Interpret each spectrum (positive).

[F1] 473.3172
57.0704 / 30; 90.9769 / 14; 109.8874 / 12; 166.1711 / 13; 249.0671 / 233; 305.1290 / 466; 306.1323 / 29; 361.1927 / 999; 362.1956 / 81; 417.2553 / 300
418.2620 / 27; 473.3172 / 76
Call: Ion C29H46O3P+, likely [M+H]+ of C29H45O3P; structure open. Class: Benzene and substituted derivatives. tR 8.8 min.
Candidates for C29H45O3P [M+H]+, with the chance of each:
CC(C)(C)c1ccc(OP(C)(=O)Oc2ccc(C(C)(C)C)cc2C(C)(C)C)c(C(C)(C)C)c1 (25%)
bis(2,4-ditert-butylphenyl) methyl phosphite, COP(Oc1ccc(C(C)(C)C)cc1C(C)(C)C)Oc1ccc(C(C)(C)C)cc1C(C)(C)C (14%)
Cc1cc(C(C)(C)C)c(OP(O)Oc2ccc(C(C)(C)C)cc2C(C)(C)C)c(C(C)(C)C)c1 (11%)
something else (50%)
Assigned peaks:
m/z 249.0671 C13H14O3P+
m/z 305.1290 C17H22O3P+
m/z 361.1927 C21H30O3P+
m/z 417.2553 C25H38O3P+ (C4H8 lost)
m/z 473.3172 C29H46O3P+ precursor

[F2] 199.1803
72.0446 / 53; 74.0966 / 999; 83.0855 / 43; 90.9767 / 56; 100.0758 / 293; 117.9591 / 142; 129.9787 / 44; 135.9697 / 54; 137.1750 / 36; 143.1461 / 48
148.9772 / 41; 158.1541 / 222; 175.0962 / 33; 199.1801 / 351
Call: Ion C11H23N2O+, likely [M+H]+ of C11H22N2O; structure open. Class: Organic carbonic acids and derivatives. tR 9.0 min.
Candidates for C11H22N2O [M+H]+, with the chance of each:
3-cyclohexyl-1,1-diethylurea, CCN(CC)C(=O)NC1CCCCC1 (35%)
something else (65%)
Assigned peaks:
m/z 72.0446 C3H6NO+
m/z 74.0966 C4H12N+
m/z 83.0855 C6H11+
m/z 100.0758 C5H10NO+ (C6H13N lost)
m/z 158.1541 C9H20NO+ (C2H3N lost)
m/z 199.1801 C11H23N2O+ precursor

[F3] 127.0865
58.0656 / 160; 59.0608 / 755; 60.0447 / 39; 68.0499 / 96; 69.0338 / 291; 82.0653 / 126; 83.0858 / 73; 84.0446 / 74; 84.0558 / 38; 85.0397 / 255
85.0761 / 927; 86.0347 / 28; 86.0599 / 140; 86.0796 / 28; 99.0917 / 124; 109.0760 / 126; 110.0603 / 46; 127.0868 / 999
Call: Ion C6H11N2O+, likely [M+H]+ of C6H10N2O; structure open. tR 9.0 min.
Candidates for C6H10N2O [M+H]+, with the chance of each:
2,4-dimethyl-4,5-dihydro-1H-pyrimidin-6-one, CC1=NC(C)CC(=O)N1 (45%)
2-methyl-1,4,5,6-tetrahydro-1,3-diazepin-7-one, CC1=NCCCC(=O)N1 (6%)
something else (49%)
Assigned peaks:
m/z 58.0656 C3H8N+ (C3H3NO lost)
m/z 59.0608 C2H7N2+ (C4H4O lost)
m/z 60.0447 C2H6NO+ (C4H5N lost)
m/z 68.0499 C4H6N+ (C2H5NO lost)
m/z 69.0338 C4H5O+ (C2H6N2 lost)
m/z 82.0653 C5H8N+ (CH3NO lost)
m/z 84.0446 C4H6NO+ (C2H5N lost)
m/z 85.0397 C3H5N2O+ (C3H6 lost)
m/z 85.0761 C4H9N2+ (C2H2O lost)
m/z 86.0599 C4H8NO+ (C2H3N lost)
m/z 99.0917 C5H11N2+ (CO lost)
m/z 109.0760 C6H9N2+ (H2O lost)
m/z 110.0603 C6H8NO+ (NH3 lost)
m/z 127.0868 C6H11N2O+ precursor

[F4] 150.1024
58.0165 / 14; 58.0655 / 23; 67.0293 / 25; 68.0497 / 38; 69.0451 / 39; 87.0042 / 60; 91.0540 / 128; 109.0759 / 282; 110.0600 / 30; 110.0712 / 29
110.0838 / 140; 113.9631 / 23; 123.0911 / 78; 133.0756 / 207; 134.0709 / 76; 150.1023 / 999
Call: Composition C8H12N3+; not identified further. tR 9.5 min.
Assigned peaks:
m/z 58.0655 C3H8N+ (C5H4N2 lost)
m/z 67.0293 C3H3N2+ (C5H9N lost)
m/z 68.0497 C4H6N+ (C4H6N2 lost)
m/z 69.0451 C3H5N2+ (C5H7N lost)
m/z 91.0540 C7H7+ (CH5N3 lost)
m/z 109.0759 C6H9N2+ (C2H3N lost)
m/z 110.0712 C5H8N3+ (C3H4 lost)
m/z 123.0911 C7H11N2+ (HCN lost)
m/z 133.0756 C8H9N2+ (NH3 lost)
m/z 134.0709 C7H8N3+ (CH4 lost)
m/z 150.1023 C8H12N3+ precursor

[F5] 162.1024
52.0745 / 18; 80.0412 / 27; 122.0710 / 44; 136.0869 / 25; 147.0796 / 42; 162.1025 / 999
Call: Ion C9H12N3+, likely [M+H]+ of C9H11N3; structure open. tR 9.5 min.
Candidates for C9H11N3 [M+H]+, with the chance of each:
N,6-dimethyl-N-prop-2-ynylpyrimidin-4-amine, C#CCN(C)c1cc(C)ncn1 (39%)
N-methyl-2-methylidene-1,3-dihydrobenzimidazol-5-amine, C=C1Nc2ccc(NC)cc2N1 (14%)
5,6-dimethyl-1H-benzimidazol-2-amine, Cc1cc2nc(N)[nH]c2cc1C (12%)
something else (35%)
Assigned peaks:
m/z 122.0710 C6H8N3+ (C3H4 lost)
m/z 136.0869 C7H10N3+ (C2H2 lost)
m/z 162.1025 C9H12N3+ precursor

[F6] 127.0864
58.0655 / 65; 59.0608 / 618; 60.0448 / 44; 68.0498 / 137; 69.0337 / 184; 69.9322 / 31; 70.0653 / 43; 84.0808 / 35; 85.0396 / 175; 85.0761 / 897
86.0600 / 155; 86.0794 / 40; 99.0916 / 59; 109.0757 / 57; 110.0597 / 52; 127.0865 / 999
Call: Ion C6H11N2O+, likely [M+H]+ of C6H10N2O; structure open. tR 9.5 min.
Candidates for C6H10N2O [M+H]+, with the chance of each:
2,4-dimethyl-4,5-dihydro-1H-pyrimidin-6-one, CC1=NC(C)CC(=O)N1 (45%)
2-methyl-1,4,5,6-tetrahydro-1,3-diazepin-7-one, CC1=NCCCC(=O)N1 (6%)
something else (49%)
Assigned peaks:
m/z 58.0655 C3H8N+ (C3H3NO lost)
m/z 59.0608 C2H7N2+ (C4H4O lost)
m/z 60.0448 C2H6NO+ (C4H5N lost)
m/z 68.0498 C4H6N+ (C2H5NO lost)
m/z 69.0337 C4H5O+ (C2H6N2 lost)
m/z 70.0653 C4H8N+ (C2H3NO lost)
m/z 85.0396 C3H5N2O+ (C3H6 lost)
m/z 85.0761 C4H9N2+ (C2H2O lost)
m/z 86.0600 C4H8NO+ (C2H3N lost)
m/z 99.0916 C5H11N2+ (CO lost)
m/z 109.0757 C6H9N2+ (H2O lost)
m/z 110.0597 C6H8NO+ (NH3 lost)
m/z 127.0865 C6H11N2O+ precursor

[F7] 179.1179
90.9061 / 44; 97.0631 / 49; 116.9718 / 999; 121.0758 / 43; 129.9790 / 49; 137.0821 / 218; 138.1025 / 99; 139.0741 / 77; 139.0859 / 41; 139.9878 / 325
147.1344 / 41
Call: No confident match or formula. tR 9.6 min.

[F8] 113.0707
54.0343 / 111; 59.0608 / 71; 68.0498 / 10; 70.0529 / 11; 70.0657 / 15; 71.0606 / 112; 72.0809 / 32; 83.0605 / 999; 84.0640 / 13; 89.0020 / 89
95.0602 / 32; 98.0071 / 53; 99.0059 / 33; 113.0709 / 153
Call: Ion C5H9N2O+, likely [M+H]+ of C5H8N2O; structure open. tR 9.6 min.
Assigned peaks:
m/z 54.0343 C3H4N+ (C2H5NO lost)
m/z 59.0608 C2H7N2+ (C3H2O lost)
m/z 71.0606 C3H7N2+ (C2H2O lost)
m/z 83.0605 C4H7N2+ (CH2O lost)
m/z 113.0709 C5H9N2O+ precursor

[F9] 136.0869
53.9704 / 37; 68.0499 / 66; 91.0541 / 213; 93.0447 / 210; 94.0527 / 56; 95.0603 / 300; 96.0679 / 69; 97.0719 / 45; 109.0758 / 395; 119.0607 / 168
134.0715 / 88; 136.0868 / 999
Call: Composition C7H10N3+; not identified further. tR 9.7 min.
Assigned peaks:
m/z 68.0499 C4H6N+ (C3H4N2 lost)
m/z 93.0447 C5H5N2+ (C2H5N lost)
m/z 95.0603 C5H7N2+ (C2H3N lost)
m/z 109.0758 C6H9N2+ (HCN lost)
m/z 119.0607 C7H7N2+ (NH3 lost)
m/z 136.0868 C7H10N3+ precursor

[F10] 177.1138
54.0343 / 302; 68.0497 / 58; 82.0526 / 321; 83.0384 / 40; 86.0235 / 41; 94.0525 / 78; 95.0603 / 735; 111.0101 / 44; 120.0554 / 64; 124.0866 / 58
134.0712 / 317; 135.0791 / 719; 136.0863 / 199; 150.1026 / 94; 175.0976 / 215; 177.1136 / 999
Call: Ion C9H13N4+, likely [M+H]+ of C9H12N4; structure open. tR 9.8 min.
Assigned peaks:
m/z 54.0343 C3H4N+
m/z 68.0497 C4H6N+
m/z 95.0603 C5H7N2+ (C4H6N2 lost)
m/z 120.0554 C6H6N3+ (C3H7N lost)
m/z 124.0866 C6H10N3+ (C3H3N lost)
m/z 134.0712 C7H8N3+ (C2H5N lost)
m/z 136.0863 C7H10N3+ (C2H3N lost)
m/z 150.1026 C8H12N3+ (HCN lost)
m/z 177.1136 C9H13N4+ precursor

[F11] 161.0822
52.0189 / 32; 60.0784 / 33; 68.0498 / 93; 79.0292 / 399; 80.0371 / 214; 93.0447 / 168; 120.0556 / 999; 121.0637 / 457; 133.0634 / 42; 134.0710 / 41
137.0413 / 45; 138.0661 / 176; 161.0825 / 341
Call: Composition C8H9N4+; not identified further. tR 9.9 min.
Assigned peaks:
m/z 68.0498 C4H6N+ (C4H3N3 lost)
m/z 79.0292 C4H3N2+ (C4H6N2 lost)
m/z 93.0447 C5H5N2+ (C3H4N2 lost)
m/z 120.0556 C6H6N3+ (C2H3N lost)
m/z 134.0710 C7H8N3+ (HCN lost)
m/z 161.0825 C8H9N4+ precursor

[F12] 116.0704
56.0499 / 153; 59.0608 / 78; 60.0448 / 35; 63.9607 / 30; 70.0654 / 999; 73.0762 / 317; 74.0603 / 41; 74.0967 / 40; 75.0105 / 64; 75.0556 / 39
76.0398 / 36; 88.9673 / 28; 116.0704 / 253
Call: Proline, O=C(O)C1CCCN1; C5H9NO2, [M+H]+. No standard was run. Class: Carboxylic acids and derivatives. tR 9.9 min.
Candidates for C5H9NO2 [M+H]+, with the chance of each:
Proline, O=C(O)C1CCCN1 (91%)
something else (9%)
Assigned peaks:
m/z 56.0499 C3H6N+ (C2H4O2 lost)
m/z 70.0654 C4H8N+ pyrrolinium (proline/pyrrolidine immonium)
m/z 74.0603 C3H8NO+ (C2H2O lost)
m/z 116.0704 C5H10NO2+ precursor

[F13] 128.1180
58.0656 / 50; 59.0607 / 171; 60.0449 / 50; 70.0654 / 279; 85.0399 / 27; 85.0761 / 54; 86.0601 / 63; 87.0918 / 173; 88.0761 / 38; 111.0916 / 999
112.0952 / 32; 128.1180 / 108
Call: Ion C6H14N3+, likely [M+H]+ of C6H13N3; structure open. tR 9.9 min.
Candidates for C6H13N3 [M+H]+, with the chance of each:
2-(2-methyl-4,5-dihydroimidazol-1-yl)ethanamine, CC1=NCCN1CCN (23%)
(2-methyl-1,4,5,6-tetrahydropyrimidin-6-yl)methanamine, CC1=NCCC(CN)N1 (6%)
2,6-dimethyl-1,4,5,6-tetrahydropyrimidin-4-amine, CC1=NC(N)CC(C)N1 (4%)
something else (67%)
Assigned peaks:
m/z 58.0656 C3H8N+ (C3H6N2 lost)
m/z 59.0607 C2H7N2+ (C4H7N lost)
m/z 70.0654 C4H8N+ (C2H6N2 lost)
m/z 85.0761 C4H9N2+ (C2H5N lost)
m/z 87.0918 C4H11N2+ (C2H3N lost)
m/z 111.0916 C6H11N2+ (NH3 lost)
m/z 128.1180 C6H14N3+ precursor

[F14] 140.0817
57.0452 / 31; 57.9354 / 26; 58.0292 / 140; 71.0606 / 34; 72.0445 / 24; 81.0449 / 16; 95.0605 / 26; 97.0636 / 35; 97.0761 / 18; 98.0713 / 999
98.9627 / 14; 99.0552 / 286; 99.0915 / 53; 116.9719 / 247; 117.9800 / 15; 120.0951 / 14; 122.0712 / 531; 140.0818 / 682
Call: Ion C6H10N3O+, likely [M+H]+ of C6H9N3O; structure open. Class: Organonitrogen compounds. tR 10.1 min.
Candidates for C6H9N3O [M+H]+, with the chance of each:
N-(2-methylpyrazol-3-yl)acetamide, CC(=O)Nc1ccnn1C (21%)
4-Amino-5-hydroxymethyl-2-methylpyrimidine, Cc1ncc(CO)c(=N)[nH]1 (6%)
something else (73%)
Assigned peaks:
m/z 58.0292 C2H4NO+ (C4H6N2 lost)
m/z 98.0713 C4H8N3+ (C2H2O lost)
m/z 99.0552 C4H7N2O+ (C2H3N lost)
m/z 122.0712 C6H8N3+ (H2O lost)
m/z 140.0818 C6H10N3O+ precursor

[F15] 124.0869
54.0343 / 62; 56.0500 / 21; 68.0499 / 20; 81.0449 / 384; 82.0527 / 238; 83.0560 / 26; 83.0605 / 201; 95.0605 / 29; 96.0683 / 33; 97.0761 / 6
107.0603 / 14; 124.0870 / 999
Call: Composition C6H10N3+; not identified further. tR 10.1 min.
Assigned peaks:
m/z 54.0343 C3H4N+ (C3H6N2 lost)
m/z 56.0500 C3H6N+ (C3H4N2 lost)
m/z 68.0499 C4H6N+ (C2H4N2 lost)
m/z 81.0449 C4H5N2+ (C2H5N lost)
m/z 83.0605 C4H7N2+ (C2H3N lost)
m/z 95.0605 C5H7N2+ (CH3N lost)
m/z 124.0870 C6H10N3+ precursor

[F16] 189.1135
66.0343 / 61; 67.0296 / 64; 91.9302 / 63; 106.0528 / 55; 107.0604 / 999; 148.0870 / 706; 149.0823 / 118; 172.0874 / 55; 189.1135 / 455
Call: Composition C10H13N4+; not identified further. tR 10.2 min.
Assigned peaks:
m/z 66.0343 C4H4N+
m/z 67.0296 C3H3N2+
m/z 107.0604 C6H7N2+ (C4H6N2 lost)
m/z 148.0870 C8H10N3+ (C2H3N lost)
m/z 149.0823 C7H9N4+ (C3H4 lost)
m/z 172.0874 C10H10N3+ (NH3 lost)
m/z 189.1135 C10H13N4+ precursor

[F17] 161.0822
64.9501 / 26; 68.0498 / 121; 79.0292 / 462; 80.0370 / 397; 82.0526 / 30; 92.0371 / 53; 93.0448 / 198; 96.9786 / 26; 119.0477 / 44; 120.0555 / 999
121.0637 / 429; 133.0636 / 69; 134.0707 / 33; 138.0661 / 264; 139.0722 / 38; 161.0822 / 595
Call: Composition C8H9N4+; not identified further. tR 10.4 min.
Assigned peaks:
m/z 68.0498 C4H6N+ (C4H3N3 lost)
m/z 79.0292 C4H3N2+ (C4H6N2 lost)
m/z 93.0448 C5H5N2+ (C3H4N2 lost)
m/z 120.0555 C6H6N3+ (C2H3N lost)
m/z 161.0822 C8H9N4+ precursor

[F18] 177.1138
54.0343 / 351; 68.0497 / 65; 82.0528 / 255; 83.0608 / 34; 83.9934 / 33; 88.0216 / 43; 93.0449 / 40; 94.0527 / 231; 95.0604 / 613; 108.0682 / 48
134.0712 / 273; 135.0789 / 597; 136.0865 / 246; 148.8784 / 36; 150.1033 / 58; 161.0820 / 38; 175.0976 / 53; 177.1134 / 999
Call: Composition C9H13N4+; not identified further. tR 10.5 min.
Assigned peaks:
m/z 54.0343 C3H4N+
m/z 68.0497 C4H6N+
m/z 83.0608 C4H7N2+ (C5H6N2 lost)
m/z 93.0449 C5H5N2+ (C4H8N2 lost)
m/z 95.0604 C5H7N2+ (C4H6N2 lost)
m/z 134.0712 C7H8N3+ (C2H5N lost)
m/z 136.0865 C7H10N3+ (C2H3N lost)
m/z 150.1033 C8H12N3+ (HCN lost)
m/z 161.0820 C8H9N4+ (CH4 lost)
m/z 177.1134 C9H13N4+ precursor

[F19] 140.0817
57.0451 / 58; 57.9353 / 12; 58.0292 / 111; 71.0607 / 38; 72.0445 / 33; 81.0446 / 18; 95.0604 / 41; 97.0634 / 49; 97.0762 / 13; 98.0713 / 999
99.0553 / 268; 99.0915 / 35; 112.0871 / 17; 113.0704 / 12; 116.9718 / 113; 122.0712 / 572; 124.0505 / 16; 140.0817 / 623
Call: Ion C6H10N3O+, likely [M+H]+ of C6H9N3O; structure open. tR 10.6 min.
Candidates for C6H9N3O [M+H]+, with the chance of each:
N-(1-methylpyrazol-4-yl)acetamide, CC(=O)Nc1cnn(C)c1 (7%)
N-(2-methyl-1H-imidazol-5-yl)acetamide, CC(=O)Nc1cnc(C)[nH]1 (6%)
something else (87%)
Assigned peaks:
m/z 57.0451 C2H5N2+ (C4H5NO lost)
m/z 58.0292 C2H4NO+ (C4H6N2 lost)
m/z 95.0604 C5H7N2+ (CH3NO lost)
m/z 98.0713 C4H8N3+ (C2H2O lost)
m/z 99.0553 C4H7N2O+ (C2H3N lost)
m/z 122.0712 C6H8N3+ (H2O lost)
m/z 140.0817 C6H10N3O+ precursor

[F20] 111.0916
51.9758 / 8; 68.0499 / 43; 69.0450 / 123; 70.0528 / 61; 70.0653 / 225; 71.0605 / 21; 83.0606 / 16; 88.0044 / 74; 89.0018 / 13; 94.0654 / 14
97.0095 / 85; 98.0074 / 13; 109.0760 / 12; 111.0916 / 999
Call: Composition C6H11N2+; not identified further. tR 10.6 min.
Assigned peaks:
m/z 68.0499 C4H6N+ (C2H5N lost)
m/z 69.0450 C3H5N2+ (C3H6 lost)
m/z 70.0653 C4H8N+ (C2H3N lost)
m/z 71.0605 C3H7N2+ (C3H4 lost)
m/z 83.0606 C4H7N2+ (C2H4 lost)
m/z 94.0654 C6H8N+ (NH3 lost)
m/z 111.0916 C6H11N2+ precursor

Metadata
Organism or sample type: Homo sapiens
Mass spectrometer: Q Exactive
Study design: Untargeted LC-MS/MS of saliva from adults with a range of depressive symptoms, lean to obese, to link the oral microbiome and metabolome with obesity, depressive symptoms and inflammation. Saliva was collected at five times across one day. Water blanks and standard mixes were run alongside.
Time: 16:00 h
Material: saliva
Extract: 80% methanol
Project: SEED - Saliva Dataset
